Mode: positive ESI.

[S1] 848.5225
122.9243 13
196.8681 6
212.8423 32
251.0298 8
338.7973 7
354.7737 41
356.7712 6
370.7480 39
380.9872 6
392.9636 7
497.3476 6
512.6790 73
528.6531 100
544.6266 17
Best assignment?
Unassigned. Eluted at 96 s.

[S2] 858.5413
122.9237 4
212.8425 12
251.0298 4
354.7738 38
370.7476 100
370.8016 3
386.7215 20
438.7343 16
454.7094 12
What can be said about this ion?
Not annotated. Eluted at 96 s.

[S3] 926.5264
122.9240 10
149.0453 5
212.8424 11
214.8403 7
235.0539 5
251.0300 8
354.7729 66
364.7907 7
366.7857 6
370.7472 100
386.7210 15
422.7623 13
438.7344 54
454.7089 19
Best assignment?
Not annotated. Eluted at 96 s.

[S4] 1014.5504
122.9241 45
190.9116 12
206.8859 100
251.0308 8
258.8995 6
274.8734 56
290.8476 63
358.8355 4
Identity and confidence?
Unknown. Eluted at 98 s.

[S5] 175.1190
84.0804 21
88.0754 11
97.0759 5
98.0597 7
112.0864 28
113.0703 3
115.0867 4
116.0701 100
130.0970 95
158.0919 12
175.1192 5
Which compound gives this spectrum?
[M+H]+ of C6H14N4O2: Arginine, NC(N)=NCCCC(N)C(=O)O. Eluted at 98 s.
Chance of each structure for C6H14N4O2 [M+H]+: Arginine, NC(N)=NCCCC(N)C(=O)O 91%; other 9%
Peaks: m/z 84.0804 C5H10N+ loss of CH5N3O2; m/z 88.0754 C4H10NO+ loss of C2H5N3O; m/z 97.0759 C5H9N2+ loss of CH6N2O2; m/z 98.0597 C5H8NO+ loss of CH7N3O; m/z 112.0864 C5H10N3+ loss of CH5NO2; m/z 115.0867 C5H11N2O+ loss of CH4N2O; m/z 116.0701 C5H10NO2+ (piece *CCCC(N)C(=O)O); m/z 130.0970 C5H12N3O+ loss of CH3NO; m/z 158.0919 C6H12N3O2+ loss of NH3; m/z 175.1192 precursor

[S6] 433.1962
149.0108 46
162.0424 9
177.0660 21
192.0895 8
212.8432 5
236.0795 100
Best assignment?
Unknown. Eluted at 98 s.

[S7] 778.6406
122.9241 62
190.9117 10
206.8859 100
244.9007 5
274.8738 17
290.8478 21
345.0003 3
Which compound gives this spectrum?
No annotation. Eluted at 99 s.

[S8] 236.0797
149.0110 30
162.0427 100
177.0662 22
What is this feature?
No annotation. Eluted at 99 s.

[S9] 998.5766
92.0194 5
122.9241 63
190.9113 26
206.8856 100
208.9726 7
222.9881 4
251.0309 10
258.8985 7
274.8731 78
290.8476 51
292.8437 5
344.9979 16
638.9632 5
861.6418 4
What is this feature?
Not annotated. Eluted at 99 s.

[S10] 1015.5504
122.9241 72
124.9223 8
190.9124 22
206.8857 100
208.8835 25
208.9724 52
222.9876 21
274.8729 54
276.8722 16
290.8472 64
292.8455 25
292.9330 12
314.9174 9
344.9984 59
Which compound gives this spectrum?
No confident match or formula. Eluted at 100 s.

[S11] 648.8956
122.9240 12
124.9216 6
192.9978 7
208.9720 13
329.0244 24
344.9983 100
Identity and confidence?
No annotation. Eluted at 100 s.

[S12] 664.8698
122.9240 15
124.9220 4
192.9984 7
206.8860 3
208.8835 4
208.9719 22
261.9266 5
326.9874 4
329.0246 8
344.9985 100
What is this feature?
Not annotated. Eluted at 101 s.

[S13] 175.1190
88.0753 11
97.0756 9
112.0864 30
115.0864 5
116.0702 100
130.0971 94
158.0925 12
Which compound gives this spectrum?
[M+H]+ of C6H14N4O2: Arginine, NC(N)=NCCCC(N)C(=O)O. Eluted at 102 s.
Chance of each structure for C6H14N4O2 [M+H]+: Arginine, NC(N)=NCCCC(N)C(=O)O 91%; other 9%
Peaks: m/z 88.0753 C4H10NO+ loss of C2H5N3O; m/z 97.0756 C5H9N2+ loss of CH6N2O2; m/z 112.0864 C5H10N3+ loss of CH5NO2; m/z 115.0864 C5H11N2O+ loss of CH4N2O; m/z 116.0702 C5H10NO2+ (piece *CCCC(N)C(=O)O); m/z 130.0971 C5H12N3O+ loss of CH3NO; m/z 158.0925 C6H12N3O2+ loss of NH3

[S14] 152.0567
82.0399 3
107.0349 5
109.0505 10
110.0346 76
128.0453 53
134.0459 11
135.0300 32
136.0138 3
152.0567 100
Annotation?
C5H5N5O, seen as [M+H]+. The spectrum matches guanine, N=c1nc(O)c2nc[nH]c2[nH]1 (MSI level 2). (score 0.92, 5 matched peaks). Eluted at 104 s.
Peaks: m/z 109.0505 C4H5N4+ loss of HNCO; m/z 110.0346 C4H4N3O+ loss of CH2N2; m/z 134.0459 C5H4N5+ loss of H2O; m/z 135.0300 C5H3N4O+ loss of NH3; m/z 152.0567 precursor

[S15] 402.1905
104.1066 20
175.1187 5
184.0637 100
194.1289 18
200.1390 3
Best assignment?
Unassigned. Eluted at 109 s.

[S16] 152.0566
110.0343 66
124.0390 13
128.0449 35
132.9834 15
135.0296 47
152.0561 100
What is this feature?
Ion formula C5H6N5O+; adduct and structure open. Eluted at 109 s.
Peaks: m/z 110.0343 C4H4N3O+ loss of CH2N2; m/z 135.0296 C5H3N4O+ loss of NH3; m/z 152.0561 precursor

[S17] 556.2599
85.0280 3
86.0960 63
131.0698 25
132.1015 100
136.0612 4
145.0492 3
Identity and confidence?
Ion formula probably C23H42NO14+. Eluted at 112 s.
Peaks: m/z 86.0960 C5H12N+; m/z 131.0698 C6H11O3+; m/z 132.1015 C6H14NO2+

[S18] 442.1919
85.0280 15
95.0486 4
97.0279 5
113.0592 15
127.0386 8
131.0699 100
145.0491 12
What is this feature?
C17H32NO12+; most likely C17H28O12 as [M+NH4]+. No structure assigned. Eluted at 114 s.
Peaks: m/z 85.0280 C4H5O2+; m/z 97.0279 C5H5O2+; m/z 113.0592 C6H9O2+; m/z 127.0386 C6H7O3+; m/z 131.0699 C6H11O3+; m/z 145.0491 C6H9O4+

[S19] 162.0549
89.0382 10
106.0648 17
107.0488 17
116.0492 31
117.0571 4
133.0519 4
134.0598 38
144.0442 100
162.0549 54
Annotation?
C9H8NO2+; most likely C9H7NO2 as [M+H]+. No structure assigned. Class: Quinolines and derivatives. Eluted at 114 s.
Chance of each structure for C9H7NO2 [M+H]+: Quinoline-4,8-diol, Oc1ccnc2c(O)cccc12 6%; quinoline-2,6-diol, Oc1ccc2nc(O)ccc2c1 5%; 1,5-isoquinolinediol, O=c1[nH]ccc2c(O)cccc12 4%; 4,6-Dihydroxyquinoline, O=c1cc[nH]c2ccc(O)cc12 4%; other 81%
Peaks: m/z 89.0382 C7H5+ loss of C2H3NO2; m/z 106.0648 C7H8N+ loss of C2O2; m/z 107.0488 C7H7O+ loss of C2HNO; m/z 116.0492 C8H6N+ loss of CH2O2; m/z 134.0598 C8H8NO+ loss of CO; m/z 144.0442 C9H6NO+ loss of H2O; m/z 162.0549 precursor

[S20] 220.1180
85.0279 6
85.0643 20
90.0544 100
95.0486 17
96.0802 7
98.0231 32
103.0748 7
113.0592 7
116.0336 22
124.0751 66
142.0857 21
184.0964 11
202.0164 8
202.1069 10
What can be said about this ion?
Level 3: C9H17NO5 | [M+H]+ | pantothenic acid or isomer | CC(C)(CO)C(O)C(=O)NCCC(=O)O. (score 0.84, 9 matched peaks). Eluted at 114 s.
Peaks: m/z 85.0643 C5H9O+ loss of C4H9NO4; m/z 90.0544 C3H8NO2+ loss of C6H10O3; m/z 95.0486 C6H7O+ loss of C3H11NO4; m/z 98.0231 C4H4NO2+ loss of C5H14O3; m/z 116.0336 C4H6NO3+ loss of C5H12O2; m/z 124.0751 C7H10NO+ loss of C2H8O4; m/z 142.0857 C7H12NO2+ loss of C2H6O3; m/z 184.0964 C9H14NO3+ loss of 2 H2O; m/z 202.1069 C9H16NO4+ loss of H2O

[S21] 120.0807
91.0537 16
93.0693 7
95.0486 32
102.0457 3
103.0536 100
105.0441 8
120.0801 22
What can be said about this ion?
Ion formula C8H10N+; adduct and structure open. Eluted at 115 s.
Peaks: m/z 91.0537 C7H7+ loss of CH3N; m/z 93.0693 C7H9+ loss of HCN; m/z 103.0536 C8H7+ loss of NH3; m/z 120.0801 precursor

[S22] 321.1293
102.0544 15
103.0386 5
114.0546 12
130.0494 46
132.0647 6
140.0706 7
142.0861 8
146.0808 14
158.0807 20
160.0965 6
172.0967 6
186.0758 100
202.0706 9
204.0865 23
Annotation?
C12H21N2O8+; most likely C12H20N2O8 as [M+H]+. No structure assigned. Eluted at 115 s.
Chance of each structure for C12H20N2O8 [M+H]+: 3-epi-3-hydroxy-2'-deoxymugineic acid, O=C(O)C(O)CCNC(CCN1CC(O)C1C(=O)O)C(=O)O 15%; other 85%
Peaks: m/z 102.0544 C4H8NO2+; m/z 103.0386 C4H7O3+; m/z 114.0546 C5H8NO2+; m/z 130.0494 C5H8NO3+ loss of C7H13NO5; m/z 132.0647 C5H10NO3+ loss of C7H11NO5; m/z 140.0706 C7H10NO2+ loss of C5H11NO6; m/z 142.0861 C7H12NO2+ loss of C5H9NO6; m/z 146.0808 C6H12NO3+ loss of C6H9NO5; m/z 158.0807 C7H12NO3+ loss of C5H9NO5; m/z 160.0965 C7H14NO3+ loss of C5H7NO5; m/z 172.0967 C8H14NO3+ loss of C4H7NO5; m/z 186.0758 C8H12NO4+ loss of C4H9NO4; m/z 202.0706 C8H12NO5+ loss of C4H9NO3; m/z 204.0865 C8H14NO5+ loss of C4H7NO3

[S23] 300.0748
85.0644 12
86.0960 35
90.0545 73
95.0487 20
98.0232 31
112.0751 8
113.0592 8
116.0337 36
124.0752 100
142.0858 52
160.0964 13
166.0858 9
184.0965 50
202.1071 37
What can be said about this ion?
C9H18NO8S+; most likely C9H17NO8S as [M+H]+. No structure assigned. Class: Carboxylic acids and derivatives. Eluted at 115 s.
Chance of each structure for C9H17NO8S [M+H]+: CC(C)(COS(=O)(=O)O)C(O)C(=O)NCCC(=O)O (in silico) 14%; CC(C)(CO)C(OS(=O)(=O)O)C(=O)NCCC(=O)O (in silico) 4%; CC(C)(CO)C(O)C(=O)NCCC(=O)OS(=O)(=O)O 3%; other 79%
Peaks: m/z 85.0644 C5H9O+; m/z 86.0960 C5H12N+; m/z 90.0545 C3H8NO2+; m/z 95.0487 C6H7O+; m/z 98.0232 C4H4NO2+; m/z 112.0751 C6H10NO+ loss of C3H8O7S; m/z 113.0592 C6H9O2+ loss of C3H9NO6S; m/z 116.0337 C4H6NO3+ loss of C5H12O5S; m/z 124.0752 C7H10NO+ loss of C2H8O7S; m/z 142.0858 C7H12NO2+ loss of C2H6O6S; m/z 160.0964 C7H14NO3+ loss of C2H4O5S; m/z 202.1071 C9H16NO4+ loss of H2O4S

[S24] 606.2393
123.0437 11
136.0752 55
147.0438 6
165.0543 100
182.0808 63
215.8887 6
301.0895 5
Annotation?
Ion formula probably C26H40NO15+. Eluted at 116 s.
Peaks: m/z 123.0437 C7H7O2+; m/z 136.0752 C8H10NO+; m/z 147.0438 C9H7O2+; m/z 165.0543 C9H9O3+; m/z 182.0808 C9H12NO3+

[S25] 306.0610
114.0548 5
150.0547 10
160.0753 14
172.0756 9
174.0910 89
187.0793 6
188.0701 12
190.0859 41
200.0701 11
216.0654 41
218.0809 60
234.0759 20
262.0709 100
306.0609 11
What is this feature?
Formula C14H11NO7 ([M+H]+), rings plus double bonds: 10. No structure assigned. Eluted at 116 s.
Peaks: m/z 150.0547 C8H8NO2+ loss of C6H4O5; m/z 160.0753 C10H10NO+ loss of C4H2O6; m/z 172.0756 C11H10NO+ loss of C3H2O6; m/z 174.0910 C11H12NO+ loss of C3O6; m/z 188.0701 C11H10NO2+ loss of C3H2O5; m/z 190.0859 C11H12NO2+ loss of C3O5; m/z 200.0701 C12H10NO2+ loss of C2H2O5; m/z 216.0654 C12H10NO3+ loss of C2H2O4; m/z 218.0809 C12H12NO3+ loss of C2O4; m/z 234.0759 C12H12NO4+ loss of C2O3; m/z 262.0709 C13H12NO5+ loss of CO2; m/z 306.0609 precursor

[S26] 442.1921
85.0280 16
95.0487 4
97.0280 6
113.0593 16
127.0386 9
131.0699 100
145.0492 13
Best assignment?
C17H32NO12+; most likely C17H28O12 as [M+NH4]+. No structure assigned. Eluted at 118 s.
Peaks: m/z 85.0280 C4H5O2+; m/z 97.0280 C5H5O2+; m/z 113.0593 C6H9O2+; m/z 127.0386 C6H7O3+; m/z 131.0699 C6H11O3+; m/z 145.0492 C6H9O4+

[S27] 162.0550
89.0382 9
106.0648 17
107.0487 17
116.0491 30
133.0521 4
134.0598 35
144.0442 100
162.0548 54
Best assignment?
C9H8NO2+; most likely C9H7NO2 as [M+H]+. No structure assigned. Class: Quinolines and derivatives. Eluted at 118 s.
Chance of each structure for C9H7NO2 [M+H]+: Quinoline-4,8-diol, Oc1ccnc2c(O)cccc12 6%; quinoline-2,6-diol, Oc1ccc2nc(O)ccc2c1 5%; 1,5-isoquinolinediol, O=c1[nH]ccc2c(O)cccc12 4%; 4,6-Dihydroxyquinoline, O=c1cc[nH]c2ccc(O)cc12 4%; other 81%
Peaks: m/z 89.0382 C7H5+ loss of C2H3NO2; m/z 106.0648 C7H8N+ loss of C2O2; m/z 107.0487 C7H7O+ loss of C2HNO; m/z 116.0491 C8H6N+ loss of CH2O2; m/z 134.0598 C8H8NO+ loss of CO; m/z 144.0442 C9H6NO+ loss of H2O; m/z 162.0548 precursor

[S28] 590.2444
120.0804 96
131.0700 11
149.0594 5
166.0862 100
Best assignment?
Ion formula C26H40NO14+; adduct and structure open. Eluted at 118 s.
Peaks: m/z 120.0804 C8H10N+; m/z 131.0700 C6H11O3+; m/z 149.0594 C9H9O2+; m/z 166.0862 C9H12NO2+

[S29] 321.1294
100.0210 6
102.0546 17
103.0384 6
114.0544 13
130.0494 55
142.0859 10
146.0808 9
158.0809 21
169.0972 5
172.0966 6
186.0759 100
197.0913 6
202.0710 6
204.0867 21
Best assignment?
C12H21N2O8+; most likely C12H20N2O8 as [M+H]+. No structure assigned. Class: Carboxylic acids and derivatives. Eluted at 119 s.
Chance of each structure for C12H20N2O8 [M+H]+: 3-epi-3-hydroxy-2'-deoxymugineic acid, O=C(O)C(O)CCNC(CCN1CC(O)C1C(=O)O)C(=O)O 15%; other 85%
Peaks: m/z 102.0546 C4H8NO2+; m/z 103.0384 C4H7O3+; m/z 114.0544 C5H8NO2+; m/z 130.0494 C5H8NO3+ loss of C7H13NO5; m/z 142.0859 C7H12NO2+ loss of C5H9NO6; m/z 146.0808 C6H12NO3+ loss of C6H9NO5; m/z 158.0809 C7H12NO3+ loss of C5H9NO5; m/z 169.0972 C8H13N2O2+ loss of C4H8O6; m/z 172.0966 C8H14NO3+ loss of C4H7NO5; m/z 186.0759 C8H12NO4+ loss of C4H9NO4; m/z 197.0913 C9H13N2O3+ loss of C3H8O5; m/z 202.0710 C8H12NO5+ loss of C4H9NO3; m/z 204.0867 C8H14NO5+ loss of C4H7NO3

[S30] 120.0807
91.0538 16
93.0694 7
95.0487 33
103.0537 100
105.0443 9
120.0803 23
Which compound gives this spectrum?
Ion formula C8H10N+; adduct and structure open. Eluted at 119 s.
Peaks: m/z 91.0538 C7H7+ loss of CH3N; m/z 93.0694 C7H9+ loss of HCN; m/z 103.0537 C8H7+ loss of NH3; m/z 120.0803 precursor

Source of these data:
Species: Sorghum bicolor
Acquired on: Orbitrap Fusion
Run details: strain: accession PI29; method: HSS T3 reversed-phase LC, positive ESI, Orbitrap Fusion; material: root
Data set: Sorghum Root Metabolomics
Tags: Sorghum, root, plant
